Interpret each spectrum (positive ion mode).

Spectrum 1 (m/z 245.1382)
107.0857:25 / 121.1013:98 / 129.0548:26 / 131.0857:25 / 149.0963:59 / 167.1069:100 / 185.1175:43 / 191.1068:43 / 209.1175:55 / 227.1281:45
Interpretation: Ion C12H21O5+, likely [M+H]+ of C12H20O5; structure open. Estimated probability 0.92. Retention 2.9 min.
Ranked candidates for C12H20O5 [M+H]+: 6-[5-(carboxymethyl)oxolan-2-yl]hexanoic acid, O=C(O)CCCCCC1CCC(CC(=O)O)O1 (0.11); none of these (0.89)
Assigned peaks: m/z 227.1281 C12H19O4+ (H2O lost); m/z 209.1175 C12H17O3+ (2 H2O lost); m/z 191.1068 C12H15O2+ (3 H2O lost); m/z 185.1175 C10H17O3+ (C2H4O2 lost); m/z 167.1069 C10H15O2+ (C2H6O3 lost); m/z 149.0963 C10H13O+ (C2H8O4 lost); m/z 131.0857 C10H11+ (C2H10O5 lost); m/z 129.0548 C6H9O3+ (C6H12O2 lost); m/z 121.1013 C9H13+ (C3H8O5 lost); m/z 107.0857 C8H11+ (C4H10O5 lost)

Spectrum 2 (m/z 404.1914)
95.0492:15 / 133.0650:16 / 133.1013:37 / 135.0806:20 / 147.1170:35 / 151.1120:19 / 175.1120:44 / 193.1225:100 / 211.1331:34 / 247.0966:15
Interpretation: Ion C18H30NO9+, likely [M+NH4]+ of C18H26O9; structure open. Estimated probability 0.99. Retention 2.9 min.
Assigned peaks: m/z 211.1331 C12H19O3+ (C6H11NO6 lost); m/z 193.1225 C12H17O2+; m/z 175.1120 C12H15O+; m/z 151.1120 C10H15O+; m/z 147.1170 C11H15+; m/z 135.0806 C9H11O+; m/z 133.1013 C10H13+; m/z 133.0650 C9H9O+; m/z 95.0492 C6H7O+

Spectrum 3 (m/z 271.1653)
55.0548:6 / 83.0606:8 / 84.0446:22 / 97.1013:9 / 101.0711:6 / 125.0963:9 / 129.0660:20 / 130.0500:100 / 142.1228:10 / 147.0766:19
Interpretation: Ion C13H23N2O4+, likely [M+H]+ of C13H22N2O4; structure open. Likely class: Carboxylic acids and derivatives. Estimated probability 0.93. Retention 2.9 min.
Assigned peaks: m/z 147.0766 C5H11N2O3+ (C8H12O lost); m/z 142.1228 C8H16NO+ (C5H7NO3 lost); m/z 130.0500 C5H8NO3+ (C8H15NO lost); m/z 129.0660 C5H9N2O2+ (C8H14O2 lost); m/z 125.0963 C8H13O+ (C5H10N2O3 lost); m/z 101.0711 C4H9N2O+ (C9H14O3 lost); m/z 97.1013 C7H13+ (C6H10N2O4 lost); m/z 84.0446 C4H6NO+ (C9H17NO3 lost); m/z 83.0606 C4H7N2+ (C9H16O4 lost); m/z 55.0548 C4H7+

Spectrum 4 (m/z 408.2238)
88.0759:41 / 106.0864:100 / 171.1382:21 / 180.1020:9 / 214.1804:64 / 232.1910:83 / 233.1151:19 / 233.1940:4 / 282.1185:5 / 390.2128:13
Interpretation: Ion C18H34NO9+, likely [M+H]+ of C18H33NO9; structure open. Estimated probability 0.99. Retention 2.9 min.
Ranked candidates for C18H33NO9 [M+H]+: CCCCCCCC(=O)N(CCO)CCOC1OC(C(=O)O)C(O)C(O)C1O (in silico) (0.22); none of these (0.78)
Assigned peaks: m/z 390.2128 C18H32NO8+ (H2O lost); m/z 282.1185 C10H20NO8+ (C8H14O lost); m/z 232.1910 C12H26NO3+ (C6H8O6 lost); m/z 214.1804 C12H24NO2+ (C6H10O7 lost); m/z 180.1020 C10H14NO2+; m/z 171.1382 C10H19O2+; m/z 106.0864 C4H12NO2+; m/z 88.0759 C4H10NO+

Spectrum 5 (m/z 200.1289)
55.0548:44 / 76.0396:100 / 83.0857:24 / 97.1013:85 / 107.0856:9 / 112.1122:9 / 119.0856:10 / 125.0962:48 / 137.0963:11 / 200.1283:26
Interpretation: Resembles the [M+H-H2O]+ spectrum of 3-hydroxynonanoyl glycine (CCCCCCC(O)CC(=O)NCC(=O)O, m/z 214.1438); the precursor differs by -CH2. 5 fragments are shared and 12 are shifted. Ion formula C10H18NO3+. The formula is firmer than the structure. Retention 2.9 min.
Assigned peaks: m/z 200.1283 C10H18NO3+ (precursor); m/z 125.0962 C8H13O+ (C2H5NO2 lost); m/z 119.0856 C9H11+ (CH7NO3 lost); m/z 107.0856 C8H11+ (C2H7NO3 lost); m/z 97.1013 C7H13+ (C3H5NO3 lost); m/z 83.0857 C6H11+ (C4H7NO3 lost); m/z 76.0396 C2H6NO2+ (C8H12O lost); m/z 55.0548 C4H7+ (C6H11NO3 lost)

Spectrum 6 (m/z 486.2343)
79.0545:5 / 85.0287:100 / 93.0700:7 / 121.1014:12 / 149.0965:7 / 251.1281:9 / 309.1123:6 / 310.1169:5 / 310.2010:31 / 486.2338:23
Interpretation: The ion is C23H36NO10+. Likely class: Fatty Acyls. Estimated probability 0.97. Retention 2.9 min.
Assigned peaks: m/z 486.2338 C23H36NO10+ (precursor); m/z 310.2010 C17H28NO4+ (C6H8O6 lost); m/z 251.1281 C14H19O4+; m/z 149.0965 C10H13O+; m/z 121.1014 C9H13+; m/z 93.0700 C7H9+; m/z 85.0287 C4H5O2+; m/z 79.0545 C6H7+

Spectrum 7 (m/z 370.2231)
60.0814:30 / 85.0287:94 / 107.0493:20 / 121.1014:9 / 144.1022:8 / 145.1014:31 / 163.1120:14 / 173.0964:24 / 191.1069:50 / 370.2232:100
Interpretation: [M+H]+ of CAR 12:3;O2, C19H31NO6 (rule-based lipid annotation). Retention 3.0 min.
Assigned peaks: m/z 370.2232 C19H32NO6+ (precursor); m/z 191.1069 C12H15O2+ (C7H17NO4 lost); m/z 173.0964 C12H13O+ (C7H19NO5 lost); m/z 163.1120 C11H15O+; m/z 145.1014 C11H13+; m/z 144.1022 C7H14NO2+; m/z 121.1014 C9H13+; m/z 107.0493 C7H7O+; m/z 85.0287 C4H5O2+; m/z 60.0814 C3H10N+

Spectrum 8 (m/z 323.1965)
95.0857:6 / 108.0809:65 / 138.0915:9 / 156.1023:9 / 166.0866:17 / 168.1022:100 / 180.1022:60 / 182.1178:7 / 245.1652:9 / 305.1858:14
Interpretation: Best ion formula, uncertain: C17H27N2O4+. Estimated probability 0.64. Retention 3.0 min.
Assigned peaks: m/z 305.1858 C17H25N2O3+ (H2O lost); m/z 245.1652 C15H21N2O+ (C2H6O3 lost); m/z 182.1178 C10H16NO2+ (C7H11NO2 lost); m/z 180.1022 C10H14NO2+ (C7H13NO2 lost); m/z 168.1022 C9H14NO2+ (C8H13NO2 lost); m/z 166.0866 C9H12NO2+ (C8H15NO2 lost); m/z 156.1023 C8H14NO2+ (C9H13NO2 lost); m/z 138.0915 C8H12NO+ (C9H15NO3 lost); m/z 108.0809 C7H10N+; m/z 95.0857 C7H11+

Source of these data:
Organism: Homo sapiens
MS platform: Q Exactive
Extract: methanol
Material: urine
Method: C18 positive ESI, Q Exactive
Clinical group: healthy
Dataset: Amerindians UrbanizationGradient
